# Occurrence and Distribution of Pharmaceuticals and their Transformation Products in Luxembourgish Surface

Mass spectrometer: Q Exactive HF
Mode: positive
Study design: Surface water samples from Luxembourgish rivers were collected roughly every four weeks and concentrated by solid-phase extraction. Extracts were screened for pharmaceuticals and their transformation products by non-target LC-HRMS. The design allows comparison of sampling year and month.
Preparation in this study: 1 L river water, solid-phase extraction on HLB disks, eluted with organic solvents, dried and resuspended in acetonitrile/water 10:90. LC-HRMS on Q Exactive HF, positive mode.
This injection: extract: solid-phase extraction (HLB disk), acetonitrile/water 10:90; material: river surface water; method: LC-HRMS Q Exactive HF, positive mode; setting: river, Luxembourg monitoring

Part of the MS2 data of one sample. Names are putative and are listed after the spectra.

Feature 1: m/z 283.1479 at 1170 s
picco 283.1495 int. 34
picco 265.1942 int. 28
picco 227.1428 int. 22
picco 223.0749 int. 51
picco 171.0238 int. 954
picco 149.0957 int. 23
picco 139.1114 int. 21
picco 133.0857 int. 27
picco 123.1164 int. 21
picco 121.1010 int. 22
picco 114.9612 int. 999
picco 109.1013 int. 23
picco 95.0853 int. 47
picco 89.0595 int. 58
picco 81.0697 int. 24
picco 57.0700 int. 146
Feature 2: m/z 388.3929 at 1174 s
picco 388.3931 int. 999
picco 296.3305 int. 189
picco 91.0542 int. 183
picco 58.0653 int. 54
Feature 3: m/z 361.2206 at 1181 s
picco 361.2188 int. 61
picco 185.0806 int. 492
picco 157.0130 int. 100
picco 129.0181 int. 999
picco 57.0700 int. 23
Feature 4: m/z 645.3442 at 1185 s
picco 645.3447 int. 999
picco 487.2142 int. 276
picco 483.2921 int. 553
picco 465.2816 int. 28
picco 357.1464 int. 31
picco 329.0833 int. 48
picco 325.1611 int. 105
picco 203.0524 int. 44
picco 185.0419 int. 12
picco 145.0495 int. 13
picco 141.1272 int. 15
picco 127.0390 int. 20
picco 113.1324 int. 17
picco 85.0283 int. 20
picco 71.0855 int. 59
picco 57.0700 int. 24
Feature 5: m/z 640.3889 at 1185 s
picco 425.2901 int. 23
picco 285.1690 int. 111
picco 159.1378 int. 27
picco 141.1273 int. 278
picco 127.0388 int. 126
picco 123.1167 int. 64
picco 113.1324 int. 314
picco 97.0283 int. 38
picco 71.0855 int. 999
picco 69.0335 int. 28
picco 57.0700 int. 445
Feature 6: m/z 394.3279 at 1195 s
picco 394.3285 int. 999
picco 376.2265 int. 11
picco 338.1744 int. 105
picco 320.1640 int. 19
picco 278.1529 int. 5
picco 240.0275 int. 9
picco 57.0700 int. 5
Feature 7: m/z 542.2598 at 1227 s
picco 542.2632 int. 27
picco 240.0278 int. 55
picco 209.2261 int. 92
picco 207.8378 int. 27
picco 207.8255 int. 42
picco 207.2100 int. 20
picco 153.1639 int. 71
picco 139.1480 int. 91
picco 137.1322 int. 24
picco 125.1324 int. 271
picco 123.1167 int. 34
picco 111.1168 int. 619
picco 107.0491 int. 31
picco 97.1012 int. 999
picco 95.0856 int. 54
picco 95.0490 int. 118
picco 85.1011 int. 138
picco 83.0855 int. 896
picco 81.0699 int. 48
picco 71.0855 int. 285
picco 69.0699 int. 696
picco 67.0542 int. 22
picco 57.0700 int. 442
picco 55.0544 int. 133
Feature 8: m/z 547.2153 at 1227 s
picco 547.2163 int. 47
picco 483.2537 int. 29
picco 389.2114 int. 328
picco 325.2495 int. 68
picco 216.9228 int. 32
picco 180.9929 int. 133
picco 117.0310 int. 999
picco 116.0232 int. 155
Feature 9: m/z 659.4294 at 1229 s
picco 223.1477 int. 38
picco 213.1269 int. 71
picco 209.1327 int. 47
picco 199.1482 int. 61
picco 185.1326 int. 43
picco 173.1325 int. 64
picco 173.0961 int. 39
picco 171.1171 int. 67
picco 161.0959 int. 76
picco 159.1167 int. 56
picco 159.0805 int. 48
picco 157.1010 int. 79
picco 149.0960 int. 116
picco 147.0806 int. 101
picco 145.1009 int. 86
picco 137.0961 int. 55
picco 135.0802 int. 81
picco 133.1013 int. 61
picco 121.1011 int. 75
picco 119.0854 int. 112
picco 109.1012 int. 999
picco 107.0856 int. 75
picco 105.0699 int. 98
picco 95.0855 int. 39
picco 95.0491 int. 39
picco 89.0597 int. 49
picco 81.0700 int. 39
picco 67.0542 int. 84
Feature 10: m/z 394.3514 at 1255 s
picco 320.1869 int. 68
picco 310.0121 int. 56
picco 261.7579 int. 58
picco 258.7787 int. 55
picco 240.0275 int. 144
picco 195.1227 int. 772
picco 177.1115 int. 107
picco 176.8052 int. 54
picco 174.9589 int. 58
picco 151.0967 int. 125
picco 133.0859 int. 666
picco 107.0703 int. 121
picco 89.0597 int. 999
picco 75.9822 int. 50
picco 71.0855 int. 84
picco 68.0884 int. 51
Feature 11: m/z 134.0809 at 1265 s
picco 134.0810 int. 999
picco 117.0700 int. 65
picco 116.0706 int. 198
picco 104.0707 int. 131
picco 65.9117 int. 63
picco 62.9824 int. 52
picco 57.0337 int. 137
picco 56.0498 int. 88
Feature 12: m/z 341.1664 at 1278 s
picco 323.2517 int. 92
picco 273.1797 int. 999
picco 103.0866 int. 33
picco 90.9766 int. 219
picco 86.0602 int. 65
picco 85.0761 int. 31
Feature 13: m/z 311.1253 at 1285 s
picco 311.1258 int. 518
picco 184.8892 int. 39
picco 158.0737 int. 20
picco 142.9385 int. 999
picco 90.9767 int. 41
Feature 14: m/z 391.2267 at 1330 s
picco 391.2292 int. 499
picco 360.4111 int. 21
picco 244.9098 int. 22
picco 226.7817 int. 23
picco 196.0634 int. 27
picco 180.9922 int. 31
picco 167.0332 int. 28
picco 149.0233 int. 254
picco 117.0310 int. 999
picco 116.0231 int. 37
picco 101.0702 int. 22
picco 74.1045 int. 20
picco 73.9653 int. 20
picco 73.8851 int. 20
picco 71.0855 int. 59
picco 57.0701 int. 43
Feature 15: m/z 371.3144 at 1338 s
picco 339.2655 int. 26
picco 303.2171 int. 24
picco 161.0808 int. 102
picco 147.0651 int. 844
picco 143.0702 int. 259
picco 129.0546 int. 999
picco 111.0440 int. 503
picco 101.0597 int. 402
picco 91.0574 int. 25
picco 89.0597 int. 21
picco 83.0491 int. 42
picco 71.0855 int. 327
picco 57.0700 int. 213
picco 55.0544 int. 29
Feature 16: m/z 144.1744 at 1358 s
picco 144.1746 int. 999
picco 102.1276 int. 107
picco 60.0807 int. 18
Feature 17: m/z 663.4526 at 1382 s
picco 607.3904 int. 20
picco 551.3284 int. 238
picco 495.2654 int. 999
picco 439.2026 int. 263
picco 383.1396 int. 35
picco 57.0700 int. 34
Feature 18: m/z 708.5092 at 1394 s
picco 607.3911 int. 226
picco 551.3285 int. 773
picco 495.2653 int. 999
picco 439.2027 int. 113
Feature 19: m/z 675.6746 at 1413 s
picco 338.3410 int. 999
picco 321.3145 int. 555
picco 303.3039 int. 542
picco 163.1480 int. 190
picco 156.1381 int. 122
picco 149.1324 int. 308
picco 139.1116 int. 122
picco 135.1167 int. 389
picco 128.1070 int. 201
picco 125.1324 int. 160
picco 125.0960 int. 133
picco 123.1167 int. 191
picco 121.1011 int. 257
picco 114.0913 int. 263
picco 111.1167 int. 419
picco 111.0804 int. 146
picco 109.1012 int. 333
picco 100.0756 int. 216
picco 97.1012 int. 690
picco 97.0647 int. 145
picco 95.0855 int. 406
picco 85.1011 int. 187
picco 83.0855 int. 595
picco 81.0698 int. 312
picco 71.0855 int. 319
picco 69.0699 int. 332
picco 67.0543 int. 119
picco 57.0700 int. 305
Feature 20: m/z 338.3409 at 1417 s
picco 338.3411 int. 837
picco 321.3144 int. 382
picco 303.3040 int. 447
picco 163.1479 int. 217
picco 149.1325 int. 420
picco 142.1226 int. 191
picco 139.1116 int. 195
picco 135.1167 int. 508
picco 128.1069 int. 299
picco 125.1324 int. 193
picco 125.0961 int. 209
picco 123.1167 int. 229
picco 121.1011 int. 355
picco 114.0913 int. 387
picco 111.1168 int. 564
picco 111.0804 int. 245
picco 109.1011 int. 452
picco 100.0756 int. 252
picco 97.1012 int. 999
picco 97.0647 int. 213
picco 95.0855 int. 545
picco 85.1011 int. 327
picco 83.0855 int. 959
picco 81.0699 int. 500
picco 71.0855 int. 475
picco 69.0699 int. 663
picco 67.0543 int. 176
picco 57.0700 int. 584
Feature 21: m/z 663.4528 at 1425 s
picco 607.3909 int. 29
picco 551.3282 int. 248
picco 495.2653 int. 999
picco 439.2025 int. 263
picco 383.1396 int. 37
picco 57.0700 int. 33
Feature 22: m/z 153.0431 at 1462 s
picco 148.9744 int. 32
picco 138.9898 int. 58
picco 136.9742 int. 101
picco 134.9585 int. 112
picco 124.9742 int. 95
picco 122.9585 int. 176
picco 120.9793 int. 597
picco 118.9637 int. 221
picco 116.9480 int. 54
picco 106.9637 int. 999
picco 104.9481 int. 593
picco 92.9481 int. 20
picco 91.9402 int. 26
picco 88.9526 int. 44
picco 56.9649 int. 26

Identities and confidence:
1 (283.1479): Likely formula C12H27O3PS ([M+H]+, ion C12H28O3PS+). Confidence 0.96.
Chance of each structure for C12H27O3PS [M+H]+: CCCCOP(=S)(OCCCC)OCCCC 12% | 1-[butoxy(butylsulfanyl)phosphoryl]oxybutane, CCCCOP(=O)(OCCCC)SCCCC 10% | CC(C)COP(=O)(OCC(C)C)SCC(C)C 5% | other 73%
Peak assignments: 57.0700 C4H9+ | 95.0853 C7H11+ | 114.9612 H4O3PS+ | 171.0238 C4H12O3PS+ | 283.1495 precursor
2 (388.3929): N-Benzyldimethylstearyl ammonium, CCCCCCCCCCCCCCCCCC[N+](C)(C)Cc1ccccc1 or a close isomer (C27H50N, [M]+). Class: Benzene and substituted derivatives.
Chance of each structure for C27H50N [M]+: N-Benzyldimethylstearyl ammonium, CCCCCCCCCCCCCCCCCC[N+](C)(C)Cc1ccccc1 97% | other 3%
Peak assignments: 58.0653 C3H8N+ | 91.0542 C7H7+ | 296.3305 C20H42N+ loss of C7H8 | 388.3931 precursor
3 (361.2206): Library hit: Tributyl citrate; C18H32O7; [M+H]+; CCCCOC(=O)CC(O)(CC(=O)OCCCC)C(=O)OCCCC. Compound class: Carboxylic acids and derivatives.
Peak assignments: 57.0700 C4H9+ (piece *CCCC) | 129.0181 C5H5O4+ | 157.0130 C6H5O5+ | 185.0806 C9H13O4+ | 361.2188 precursor
4 (645.3442): Likely formula C30H54O13 ([M+Na]+, ion C30H54NaO13+).
Peak assignments: 57.0700 C4H9+ | 71.0855 C5H11+ | 203.0524 C6H12NaO6+ | 325.1611 C15H26NaO6+ | 329.0833 C12H18NaO9+ | 465.2816 C24H42NaO7+ | 483.2921 C24H44NaO8+ | 487.2142 C21H36NaO11+ | 645.3447 precursor
5 (640.3889): Likely formula C30H54O13 ([M+NH4]+, ion C30H58NO13+). Class: Saccharolipids. Confidence 0.95.
Peak assignments: 57.0700 C4H9+ | 71.0855 C5H11+ | 113.1324 C8H17+ | 123.1167 C9H15+ | 127.0388 C6H7O3+ | 141.1273 C9H17O+ | 285.1690 C15H25O5+
6 (394.3279): No confident match or formula.
7 (542.2598): Likely formula C27H40O6S2 ([M+NH4]+, ion C27H44NO6S2+). Another ion of the same compound would help confirm this.
Peak assignments: 55.0544 C4H7+ | 57.0700 C4H9+ | 69.0699 C5H9+ | 71.0855 C5H11+ | 81.0699 C6H9+ | 83.0855 C6H11+ | 85.1011 C6H13+ | 95.0490 C6H7O+ | 95.0856 C7H11+ | 97.1012 C7H13+ | 111.1168 C8H15+ | 125.1324 C9H17+ | 139.1480 C10H19+ | 153.1639 C11H21+ | 209.2261 C15H29+ | 542.2632 precursor
8 (547.2153): Likely formula C27H40O6S2 ([M+Na]+, ion C27H40NaO6S2+). Confidence 0.98.
Chance of each structure for C27H40O6S2 [M+Na]+: diphenyl pentadecane-1,1-disulfonate, CCCCCCCCCCCCCCC(S(=O)(=O)Oc1ccccc1)S(=O)(=O)Oc1ccccc1 49% | other 51%
Peak assignments: 116.0232 C6H5NaO+• | 117.0310 C6H6NaO+ | 180.9929 C6H6NaO3S+ | 325.2495 C21H34NaO+ | 547.2163 precursor
9 (659.4294): Level 2: Fucoxanthin | C42H58O6 | [M+H]+ | CC(=O)OC1CC(C)(C)C(=C=CC(C)=CC=CC(C)=CC=CC=C(C)C=CC=C(C)C(=O)CC23OC2(C)CC(O)CC3(C)C)C(C)(O)C1 Stereochemistry is not determined.
Peak assignments: 67.0542 C5H7+ | 81.0700 C6H9+ | 95.0491 C6H7O+ | 95.0855 C7H11+ | 105.0699 C8H9+ | 107.0856 C8H11+ | 109.1012 C8H13+ | 119.0854 C9H11+ | 121.1011 C9H13+ | 133.1013 C10H13+ | 135.0802 C9H11O+ | 137.0961 C9H13O+ | 145.1009 C11H13+ | 147.0806 C10H11O+ | 149.0960 C10H13O+ | 157.1010 C12H13+ | 159.0805 C11H11O+ | 159.1167 C12H15+ | 161.0959 C11H13O+ | 171.1171 C13H15+ | 173.0961 C12H13O+ | 173.1325 C13H17+ | 185.1326 C14H17+ | 199.1482 C15H19+ | 209.1327 C16H17+ | 213.1269 C15H17O+ | 223.1477 C17H19+
10 (394.3514): Likely formula C21H44O5 ([M+NH4]+, ion C21H48NO5+). Confidence 0.96.
Chance of each structure for C21H44O5 [M+NH4]+: 2-[2-[2-(2-tridecoxyethoxy)ethoxy]ethoxy]ethanol, CCCCCCCCCCCCCOCCOCCOCCOCCO 13% | 2-[2-[2-(2-tridecan-7-yloxyethoxy)ethoxy]ethoxy]ethanol, CCCCCCC(CCCCCC)OCCOCCOCCOCCO 6% | CCCCCCCCCCCC(C)OCCOCCOCCOCCO (in silico) 4% | other 77%
Peak assignments: 71.0855 C5H11+ | 107.0703 C4H11O3+ | 151.0967 C6H15O4+ | 195.1227 C8H19O5+
11 (134.0809): Unassigned.
12 (341.1664): Unassigned.
13 (311.1253): Unassigned.
14 (391.2267): Unknown.
15 (371.3144): Formula C22H42O4, ion [M+H]+. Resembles Di(2-ethylhexyl) adipate (CCCCC(CC)COC(=O)CCCCC(=O)OCC(CC)CCCC) but not peak for peak; possibly an isomer.
Peak assignments: 55.0544 C4H7+ | 57.0700 C4H9+ | 71.0855 C5H11+ | 83.0491 C5H7O+ | 101.0597 C5H9O2+ | 111.0440 C6H7O2+ | 129.0546 C6H9O3+ | 147.0651 C6H11O4+
16 (144.1744): Likely formula C9H21N ([M+H]+, ion C9H22N+).
Chance of each structure for C9H21N [M+H]+: Tripropylamine, CCCN(CCC)CCC 29% | other 71%
Peak assignments: 60.0807 C3H10N+ loss of C6H12 | 102.1276 C6H16N+ loss of C3H6 | 144.1746 precursor
17 (663.4526): Putatively Tris(2,4-di-tert-butylphenyl)phosphate (C42H63O4P, [M+H]+): CC(C)(C)c1ccc(OP(=O)(Oc2ccc(C(C)(C)C)cc2C(C)(C)C)Oc2ccc(C(C)(C)C)cc2C(C)(C)C)c(C(C)(C)C)c1. Class: Organic acids and derivatives / Organic phosphoric acids and derivatives.
Peak assignments: 383.1396 C22H24O4P+ | 439.2026 C26H32O4P+ | 495.2654 C30H40O4P+ | 551.3284 C34H48O4P+ | 607.3904 C38H56O4P+ loss of C4H8
18 (708.5092): Unknown.
19 (675.6746): The ion is C44H87N2O2+. Class: Fatty Acyls. Confidence 0.99.
Peak assignments: 57.0700 C4H9+ | 67.0543 C5H7+ | 69.0699 C5H9+ | 71.0855 C5H11+ | 81.0698 C6H9+ | 83.0855 C6H11+ | 85.1011 C6H13+ | 95.0855 C7H11+ | 97.0647 C6H9O+ | 97.1012 C7H13+ | 100.0756 C5H10NO+ | 109.1012 C8H13+ | 111.0804 C7H11O+ | 111.1167 C8H15+ | 114.0913 C6H12NO+ | 121.1011 C9H13+ | 123.1167 C9H15+ | 125.0960 C8H13O+ | 125.1324 C9H17+ | 128.1070 C7H14NO+ | 135.1167 C10H15+ | 139.1116 C9H15O+ | 149.1324 C11H17+ | 156.1381 C9H18NO+ | 163.1480 C12H19+ | 303.3039 C22H39+ | 321.3145 C22H41O+ | 338.3410 C22H44NO+
20 (338.3409): The ion is C22H44NO+. Class: Fatty Acyls. May be an in-source fragment.
Peak assignments: 57.0700 C4H9+ | 67.0543 C5H7+ | 69.0699 C5H9+ | 71.0855 C5H11+ | 81.0699 C6H9+ | 83.0855 C6H11+ | 85.1011 C6H13+ | 95.0855 C7H11+ | 97.0647 C6H9O+ | 97.1012 C7H13+ | 100.0756 C5H10NO+ | 109.1011 C8H13+ | 111.0804 C7H11O+ | 111.1168 C8H15+ | 114.0913 C6H12NO+ | 121.1011 C9H13+ | 123.1167 C9H15+ | 125.0961 C8H13O+ | 125.1324 C9H17+ | 128.1069 C7H14NO+ | 135.1167 C10H15+ | 139.1116 C9H15O+ | 142.1226 C8H16NO+ | 149.1325 C11H17+ | 163.1479 C12H19+ | 303.3040 C22H39+ loss of H2O + NH3 | 321.3144 C22H41O+ loss of NH3 | 338.3411 precursor
21 (663.4528): Putatively Tris(2,4-di-tert-butylphenyl)phosphate (C42H63O4P, [M+H]+): CC(C)(C)c1ccc(OP(=O)(Oc2ccc(C(C)(C)C)cc2C(C)(C)C)Oc2ccc(C(C)(C)C)cc2C(C)(C)C)c(C(C)(C)C)c1. (Organic acids and derivatives > Organic phosphoric acids and derivatives).
Peak assignments: 383.1396 C22H24O4P+ | 439.2025 C26H32O4P+ | 495.2653 C30H40O4P+ | 551.3282 C34H48O4P+ | 607.3909 C38H56O4P+ loss of C4H8
22 (153.0431): No annotation.
